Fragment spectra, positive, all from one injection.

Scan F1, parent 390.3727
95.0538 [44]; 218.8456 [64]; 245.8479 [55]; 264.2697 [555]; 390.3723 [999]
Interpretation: The ion is C26H48NO+. May be an in-source fragment. Estimated probability 0.93. RT = 19.5 min.
Peaks: 264.2697: C18H34N+; 390.3723: C26H48NO+ (precursor)

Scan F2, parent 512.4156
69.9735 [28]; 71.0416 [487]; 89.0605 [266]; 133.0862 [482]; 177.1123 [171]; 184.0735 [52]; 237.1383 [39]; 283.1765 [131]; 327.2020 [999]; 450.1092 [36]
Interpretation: Likely formula C26H54O8 ([M+NH4]+, ion C26H58NO8+). Likely class: Organooxygen compounds. Estimated probability 0.92. RT = 19.5 min.
Ranked candidates for C26H54O8 [M+NH4]+: Dodecylheptaglycol, CCCCCCCCCCCCOCCOCCOCCOCCOCCOCCOCCO 0.13; CCCCCCCCCCC(C)OCCOCCOCCOCCOCCOCCOCCO (in silico) 0.07; CCCCCCCC(CCCC)OCCOCCOCCOCCOCCOCCOCCO 0.06; other 0.74
Peaks: 89.0605: C4H9O2+; 133.0862: C6H13O3+; 177.1123: C8H17O4+; 283.1765: C12H27O7+; 327.2020: C14H31O8+

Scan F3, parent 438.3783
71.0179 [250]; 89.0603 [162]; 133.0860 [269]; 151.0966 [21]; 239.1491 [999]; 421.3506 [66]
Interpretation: Likely formula C23H48O6 ([M+NH4]+, ion C23H52NO6+). Estimated probability 0.94. RT = 19.6 min.
Ranked candidates for C23H48O6 [M+NH4]+: 2-[2-[2-[2-(2-tridecoxyethoxy)ethoxy]ethoxy]ethoxy]ethanol, CCCCCCCCCCCCCOCCOCCOCCOCCOCCO 0.16; CCCCCCCCCCCC(C)OCCOCCOCCOCCOCCO (in silico) 0.08; CC(C)CC(C)CCCC(C)CCOCCOCCOCCOCCOCCO 0.03; other 0.73
Peaks: 239.1491: C10H23O6+

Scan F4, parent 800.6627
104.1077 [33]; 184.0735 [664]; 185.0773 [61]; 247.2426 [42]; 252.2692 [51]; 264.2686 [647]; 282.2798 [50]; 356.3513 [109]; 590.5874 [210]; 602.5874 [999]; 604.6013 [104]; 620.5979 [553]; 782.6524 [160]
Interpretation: Lipid HexCer 40:1;O3 (C46H89NO9, [M+H]+), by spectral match. Only the total of carbons and double bonds is known. RT = 19.7 min.
Peaks: 252.2692: C17H34N+; 264.2686: C18H34N+; 590.5874: C39H76NO2+; 602.5874: C40H76NO2+; 620.5979: C40H78NO3+

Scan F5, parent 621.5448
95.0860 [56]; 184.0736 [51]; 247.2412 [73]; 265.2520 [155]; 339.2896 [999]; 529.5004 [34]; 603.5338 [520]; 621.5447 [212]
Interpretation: Likely formula C39H72O5 ([M+H]+, ion C39H73O5+). Estimated probability 0.99. RT = 19.8 min.
Peaks: 95.0860: C7H11+; 339.2896: C21H39O3+; 603.5338: C39H71O4+ (loss of H2O); 621.5447: C39H73O5+ (precursor)

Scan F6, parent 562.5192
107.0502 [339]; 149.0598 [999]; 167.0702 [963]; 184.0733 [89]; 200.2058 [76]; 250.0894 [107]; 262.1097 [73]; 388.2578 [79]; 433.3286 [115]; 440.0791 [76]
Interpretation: Likely formula C36H64O3 ([M+NH4]+, ion C36H68NO3+). Likely class: Fatty Acyls. Estimated probability 0.97. RT = 19.9 min.
Ranked candidates for C36H64O3 [M+NH4]+: CCCCCCCCCCCCCCCCCCCCCCCCCCCOC(=O)CCc1ccc(O)cc1 (in silico) 0.14; other 0.86
Peaks: 107.0502: C7H7O+; 149.0598: C9H9O2+; 167.0702: C9H11O3+

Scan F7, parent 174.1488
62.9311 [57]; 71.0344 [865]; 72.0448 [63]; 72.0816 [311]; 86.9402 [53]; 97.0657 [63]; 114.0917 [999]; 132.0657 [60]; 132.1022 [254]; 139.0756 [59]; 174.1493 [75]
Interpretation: Likely formula C9H19NO2 ([M+H]+, ion C9H20NO2+). Estimated probability 0.91. RT = 20.0 min.
Ranked candidates for C9H19NO2 [M+H]+: CC(=O)CC(C)NC(C)(C)CO (in silico) 0.14; other 0.86
Peaks: 72.0448: C3H6NO+; 72.0816: C4H10N+; 97.0657: C6H9O+ (loss of C3H11NO); 114.0917: C6H12NO+ (loss of C3H8O); 132.1022: C6H14NO2+ (loss of C3H6); 174.1493: C9H20NO2+ (precursor)

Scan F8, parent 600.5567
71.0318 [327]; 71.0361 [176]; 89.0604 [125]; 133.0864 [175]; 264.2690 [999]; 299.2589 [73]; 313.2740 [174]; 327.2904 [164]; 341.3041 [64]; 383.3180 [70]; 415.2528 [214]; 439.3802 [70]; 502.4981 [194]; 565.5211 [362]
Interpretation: The ion is C36H74NO5+. Likely class: Glycerolipids. Estimated probability 0.98. RT = 20.0 min.
Peaks: 264.2690: C18H34N+; 299.2589: C18H35O3+; 313.2740: C19H37O3+; 327.2904: C20H39O3+; 502.4981: C34H64NO+ (loss of C2H10O4); 565.5211: C36H69O4+ (loss of H2O + NH3)

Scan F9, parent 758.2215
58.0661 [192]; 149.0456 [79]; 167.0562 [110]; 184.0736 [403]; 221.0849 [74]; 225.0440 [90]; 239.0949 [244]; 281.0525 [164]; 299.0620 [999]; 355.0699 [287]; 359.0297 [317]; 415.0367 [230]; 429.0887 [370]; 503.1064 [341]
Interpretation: Not annotated. RT = 20.0 min

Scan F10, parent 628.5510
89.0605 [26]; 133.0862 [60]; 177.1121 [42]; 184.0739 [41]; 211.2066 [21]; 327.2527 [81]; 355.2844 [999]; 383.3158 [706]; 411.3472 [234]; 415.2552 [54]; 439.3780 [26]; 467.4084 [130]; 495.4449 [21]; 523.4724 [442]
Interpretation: triacylglycerol; TG 34:0; C37H70O6; [M+NH4]+. RT = 20.0 min.
Peaks: 327.2527: C19H35O4+; 355.2844: C21H39O4+; 383.3158: C23H43O4+; 411.3472: C25H47O4+; 523.4724: C33H63O4+

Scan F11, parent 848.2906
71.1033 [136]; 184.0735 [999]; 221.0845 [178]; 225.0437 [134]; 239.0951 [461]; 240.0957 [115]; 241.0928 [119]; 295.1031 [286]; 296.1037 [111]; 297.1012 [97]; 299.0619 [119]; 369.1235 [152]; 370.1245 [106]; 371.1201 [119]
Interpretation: Unassigned. RT = 20.2 min

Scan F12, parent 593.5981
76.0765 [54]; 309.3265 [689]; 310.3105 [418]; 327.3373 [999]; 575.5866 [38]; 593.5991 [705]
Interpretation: The ion is C38H77N2O2+. Estimated probability 1.00. RT = 20.2 min.
Peaks: 76.0765: C3H10NO+; 309.3265: C20H41N2+; 310.3105: C20H40NO+; 327.3373: C20H43N2O+; 593.5991: C38H77N2O2+ (precursor)

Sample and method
Mass spectrometer: Q Exactive
Run details: method: reverse phase LC, Q Exactive, positive mode; material: lipid standard mix; run type: standard
Title: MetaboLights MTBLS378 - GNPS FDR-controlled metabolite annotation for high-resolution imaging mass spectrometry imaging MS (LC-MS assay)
Tags: GNPS Metabolomics MetaboLights
